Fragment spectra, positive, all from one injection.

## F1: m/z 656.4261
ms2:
  59.0499: 50  # C3H7O+
  85.1017: 5  # C6H13+
  90.9771: 16
  101.0600: 7  # C5H9O2+
  120.9663: 69
  164.0082: 100  # C2H8NNaO4P+
  237.2218: 6  # C16H29O+
  276.2303: 8  # C16H31NNaO+
  363.8635: 5
  364.8570: 5
  493.4248: 69
  514.4633: 20
  515.4075: 38  # C31H56NaO4+
  517.0491: 6
Annotation: Likely formula C33H64NO8P ([M+Na]+, ion C33H64NNaO8P+). Class: Glycerophospholipids. Confidence 0.96. Eluted at 52.0 min.

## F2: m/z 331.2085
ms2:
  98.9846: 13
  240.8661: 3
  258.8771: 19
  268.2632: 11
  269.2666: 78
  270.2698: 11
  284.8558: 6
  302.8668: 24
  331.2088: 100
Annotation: No confident match or formula. Eluted at 52.0 min.

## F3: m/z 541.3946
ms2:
  57.0342: 8  # C3H5O+
  59.0499: 100  # C3H7O+
  89.0601: 9
  90.9771: 9
  101.0601: 18
  117.0911: 22  # C6H13O2+
  133.0857: 6
  274.9532: 6
  368.7754: 6
Annotation: [M+H]+ of C27H56O10. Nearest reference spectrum PPG (9), CC(COC(C)COC(C)COC(C)CO)OCC(C)OCC(C)OCC(C)OCC(C)OCC(C)O; the fit is partial, so an isomer is as likely. Belongs to Organic oxygen compounds / Organooxygen compounds. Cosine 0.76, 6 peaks. Eluted at 52.1 min.

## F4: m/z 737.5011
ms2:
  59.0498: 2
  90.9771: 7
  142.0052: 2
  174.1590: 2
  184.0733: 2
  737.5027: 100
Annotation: Not annotated. Eluted at 52.1 min.

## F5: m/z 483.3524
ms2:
  57.0342: 8  # C3H5O+
  59.0499: 100  # C3H7O+
  89.0601: 8
  90.9769: 8
  101.0601: 19
  117.0912: 19  # C6H13O2+
  133.0861: 4
  311.2570: 8
  360.7849: 5
Annotation: Tentative: PPG (8) (C24H50O9, [M+H]+), C(C)(COC(C)COC(C)CO)OCC(C)OCC(C)OCC(C)OCC(C)OCC(C)O, or a close isomer. Compound class: Organic oxygen compounds / Organooxygen compounds. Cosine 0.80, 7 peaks. Eluted at 52.1 min.

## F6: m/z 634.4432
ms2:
  57.0706: 15  # C4H9+
  69.0706: 10  # C5H9+
  71.0861: 12  # C5H11+
  81.0703: 13  # C6H9+
  83.0861: 16  # C6H11+
  85.1017: 9  # C6H13+
  95.0860: 25  # C7H11+
  97.1019: 10  # C7H13+
  109.1016: 20  # C8H13+
  121.1014: 11  # C9H13+
  183.1742: 20  # C12H23O+
  237.2211: 12  # C16H29O+
  493.4253: 100  # C31H57O4+
  494.4269: 14
Annotation: PE 28:1, C33H64NO8P, [M+H]+; phosphatidylethanolamine by its class-specific fragments. Eluted at 52.1 min.

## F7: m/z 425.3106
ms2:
  57.0343: 9  # C3H5O+
  59.0500: 100  # C3H7O+
  66.9763: 4
  86.0970: 9
  101.0600: 14  # C5H9O2+
  117.0912: 22  # C6H13O2+
  266.2493: 4
  365.1938: 6
  411.2581: 5
Annotation: [M+H]+ of C21H44O8: PPG (7), CC(O)COC(C)COC(C)COC(C)COC(C)COC(C)COC(C)CO, or an isomer much like it. Class: Organooxygen compounds. Confidence 0.91. Eluted at 52.2 min.
Candidates for C21H44O8 [M+H]+, with the chance of each: PPG (7), CC(O)COC(C)COC(C)COC(C)COC(C)COC(C)COC(C)CO 0.47 | something else 0.53

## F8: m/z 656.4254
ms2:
  57.0341: 8  # C3H5O+
  59.0499: 49  # C3H7O+
  71.0861: 8  # C5H11+
  90.9773: 6
  101.0600: 17  # C5H9O2+
  117.0913: 6  # C6H13O2+
  120.9664: 79
  164.0082: 100  # C2H8NNaO4P+
  183.1742: 7  # C12H23O+
  276.2310: 6  # C16H31NNaO+
  493.4245: 69  # C29H58NaO4+
  514.4601: 9  # C32H61NNaO2+
  515.4058: 50
  517.0527: 9
Annotation: Likely formula C33H64NO8P ([M+Na]+, ion C33H64NNaO8P+). Class: Glycerophospholipids. Confidence 0.97. Eluted at 52.2 min.

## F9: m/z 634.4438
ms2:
  57.0707: 16  # C4H9+
  67.0549: 10  # C5H7+
  71.0863: 16  # C5H11+
  81.0704: 22  # C6H9+
  83.0861: 16  # C6H11+
  95.0859: 25  # C7H11+
  97.1016: 10  # C7H13+
  109.1014: 26  # C8H13+
  121.1013: 10  # C9H13+
  135.1167: 10  # C10H15+
  183.1746: 19  # C12H23O+
  237.2207: 11
  493.4248: 100  # C31H57O4+
  494.4250: 10
Annotation: Fragments are those of a phosphatidylethanolamine. Mass fits PE 28:1, C33H64NO8P, as [M+H]+. Eluted at 52.2 min.

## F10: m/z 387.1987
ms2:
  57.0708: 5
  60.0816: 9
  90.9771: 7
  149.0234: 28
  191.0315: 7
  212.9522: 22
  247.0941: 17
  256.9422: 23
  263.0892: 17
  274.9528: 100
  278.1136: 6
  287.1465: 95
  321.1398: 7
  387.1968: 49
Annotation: Not annotated. Eluted at 52.2 min.

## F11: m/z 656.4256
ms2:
  57.0343: 7  # C3H5O+
  57.0706: 7  # C4H9+
  59.0498: 49  # C3H7O+
  89.0603: 10
  90.9776: 11
  120.9662: 72
  164.0081: 100  # C2H8NNaO4P+
  359.1591: 7  # C15H29NaO6P+
  490.4715: 7
  493.4230: 81  # C29H58NaO4+
  494.4320: 11
  514.4641: 22
  515.4061: 65
  517.0488: 13
Annotation: Likely formula C33H64NO8P ([M+Na]+, ion C33H64NNaO8P+). Class: Glycerophospholipids. Confidence 0.96. Eluted at 52.3 min.

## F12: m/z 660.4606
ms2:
  59.0498: 26  # C3H7O+
  81.0704: 29  # C6H9+
  83.0859: 28  # C6H11+
  95.0858: 22  # C7H11+
  121.1015: 26  # C9H13+
  260.2369: 14
  284.2591: 23  # C17H34NO2+
  308.2941: 35
  312.1659: 65
  353.3527: 21
  498.4686: 34  # C34H60NO+
  516.4750: 30
  519.4412: 100  # C33H59O4+
  520.4728: 52  # C33H62NO3+
Annotation: Level 3: PE 30:2 | C35H66NO8P | [M+H]+. Eluted at 52.3 min.

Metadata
Source: Bathymodiolus azoricus
Instrument: Q Exactive
Preparation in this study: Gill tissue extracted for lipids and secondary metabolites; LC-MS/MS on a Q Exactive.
Material: gill tissue
Dataset: Bathymodiolus comp
